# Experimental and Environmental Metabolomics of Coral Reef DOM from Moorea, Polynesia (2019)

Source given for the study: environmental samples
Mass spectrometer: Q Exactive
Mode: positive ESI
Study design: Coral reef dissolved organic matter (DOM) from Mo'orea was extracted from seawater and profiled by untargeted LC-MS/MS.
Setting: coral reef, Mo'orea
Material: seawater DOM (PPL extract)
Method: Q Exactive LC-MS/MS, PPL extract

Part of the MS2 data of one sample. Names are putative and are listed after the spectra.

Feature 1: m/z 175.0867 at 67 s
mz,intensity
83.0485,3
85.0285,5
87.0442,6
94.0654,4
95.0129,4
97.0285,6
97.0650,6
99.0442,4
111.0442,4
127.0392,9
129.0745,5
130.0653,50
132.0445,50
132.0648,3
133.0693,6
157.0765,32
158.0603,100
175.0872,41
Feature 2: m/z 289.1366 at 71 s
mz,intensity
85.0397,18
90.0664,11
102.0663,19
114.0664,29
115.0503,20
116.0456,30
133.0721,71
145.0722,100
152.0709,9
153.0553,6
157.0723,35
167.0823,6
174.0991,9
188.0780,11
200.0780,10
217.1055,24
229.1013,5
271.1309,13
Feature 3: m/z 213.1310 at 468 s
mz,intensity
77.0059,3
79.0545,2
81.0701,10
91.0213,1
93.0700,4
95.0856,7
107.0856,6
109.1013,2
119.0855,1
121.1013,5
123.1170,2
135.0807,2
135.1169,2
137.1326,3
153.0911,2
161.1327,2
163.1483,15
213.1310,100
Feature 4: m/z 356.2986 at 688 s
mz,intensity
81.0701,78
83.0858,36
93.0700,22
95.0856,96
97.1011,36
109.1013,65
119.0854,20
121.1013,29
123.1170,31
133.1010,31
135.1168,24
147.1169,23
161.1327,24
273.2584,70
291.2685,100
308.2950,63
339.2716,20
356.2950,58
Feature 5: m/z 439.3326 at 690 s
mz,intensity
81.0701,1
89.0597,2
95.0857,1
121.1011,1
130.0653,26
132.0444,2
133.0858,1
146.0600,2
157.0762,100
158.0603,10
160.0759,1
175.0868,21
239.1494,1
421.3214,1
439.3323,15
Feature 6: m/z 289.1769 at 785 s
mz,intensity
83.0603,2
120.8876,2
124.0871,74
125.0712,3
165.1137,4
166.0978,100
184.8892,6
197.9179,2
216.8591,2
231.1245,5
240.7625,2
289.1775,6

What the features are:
1 (175.0867): Composition C10H11N2O+; not identified further.
Peak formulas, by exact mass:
- 175.0872 = precursor
- 158.0603 = C10H8NO+ (loss of NH3)
- 157.0765 = C10H9N2+ (loss of H2O)
- 132.0445 = C8H6NO+ (loss of C2H5N)
- 130.0653 = C9H8N+ (loss of CH3NO)
- 97.0650 = C6H9O+ (loss of C4H2N2)
2 (289.1366): Composition C8H17N8O4+; not identified further.
Peak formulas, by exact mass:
- 217.1055 = C6H13N6O3+ (loss of C2H4N2O)
- 200.0780 = C6H10N5O3+ (loss of C2H7N3O)
- 188.0780 = C5H10N5O3+ (loss of C3H7N3O)
- 174.0991 = C5H12N5O2+ (loss of C3H5N3O2)
- 157.0723 = C5H9N4O2+ (loss of C3H8N4O2)
- 145.0722 = C4H9N4O2+ (loss of C4H8N4O2)
- 116.0456 = C3H6N3O2+ (loss of C5H11N5O2)
- 115.0503 = C4H7N2O2+ (loss of C4H10N6O2)
- 114.0664 = C4H8N3O+ (loss of C4H9N5O3)
- 102.0663 = C3H8N3O+ (loss of C5H9N5O3)
- 85.0397 = C3H5N2O+
3 (213.1310): Composition C12H21OS+; not identified further. Confidence 0.99.
Peak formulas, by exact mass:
- 213.1310 = precursor
- 163.1483 = C12H19+ (loss of H2OS)
- 161.1327 = C12H17+ (loss of H4OS)
- 137.1326 = C10H17+ (loss of C2H4OS)
- 135.1169 = C10H15+ (loss of C2H6OS)
- 135.0807 = C9H11O+ (loss of C3H10S)
- 123.1170 = C9H15+ (loss of C3H6OS)
- 121.1013 = C9H13+ (loss of C3H8OS)
- 119.0855 = C9H11+ (loss of C3H10OS)
- 109.1013 = C8H13+ (loss of C4H8OS)
- 107.0856 = C8H11+ (loss of C4H10OS)
- 95.0856 = C7H11+ (loss of C5H10OS)
- 93.0700 = C7H9+ (loss of C5H12OS)
- 91.0213 = C3H7OS+ (loss of C9H14)
- 81.0701 = C6H9+ (loss of C6H12OS)
- 79.0545 = C6H7+ (loss of C6H14OS)
- 77.0059 = C2H5OS+ (loss of C10H16)
4 (356.2986): C21H42NOS+ fits the precursor and fragments; [M+H]+ of C21H41NOS. Structure not assigned.
Peak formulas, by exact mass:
- 356.2950 = precursor
- 339.2716 = C21H39OS+ (loss of NH3)
- 308.2950 = C20H38NO+ (loss of CH4S)
- 291.2685 = C20H35O+ (loss of CH7NS)
- 273.2584 = C20H33+ (loss of CH9NOS)
- 161.1327 = C12H17+ (loss of C9H25NOS)
- 147.1169 = C11H15+
- 135.1168 = C10H15+
- 133.1010 = C10H13+
- 123.1170 = C9H15+
- 121.1013 = C9H13+
- 119.0854 = C9H11+
- 109.1013 = C8H13+
- 97.1011 = C7H13+
- 95.0856 = C7H11+
- 93.0700 = C7H9+
- 83.0858 = C6H11+
- 81.0701 = C6H9+
5 (439.3326): Composition C28H43N2O2+; not identified further.
Peak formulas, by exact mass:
- 439.3323 = precursor
- 175.0868 = C10H11N2O+
- 158.0603 = C10H8NO+
- 157.0762 = C10H9N2+
- 130.0653 = C9H8N+
6 (289.1769): Ion C14H21N6O+, likely [M+H]+ of C14H20N6O; structure open. Confidence 0.94.
Peak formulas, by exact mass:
- 289.1775 = precursor
- 231.1245 = C12H15N4O+ (loss of C2H6N2)
- 166.0978 = C8H12N3O+ (loss of C6H9N3)
- 165.1137 = C8H13N4+ (loss of C6H8N2O)
- 124.0871 = C6H10N3+ (loss of C8H11N3O)
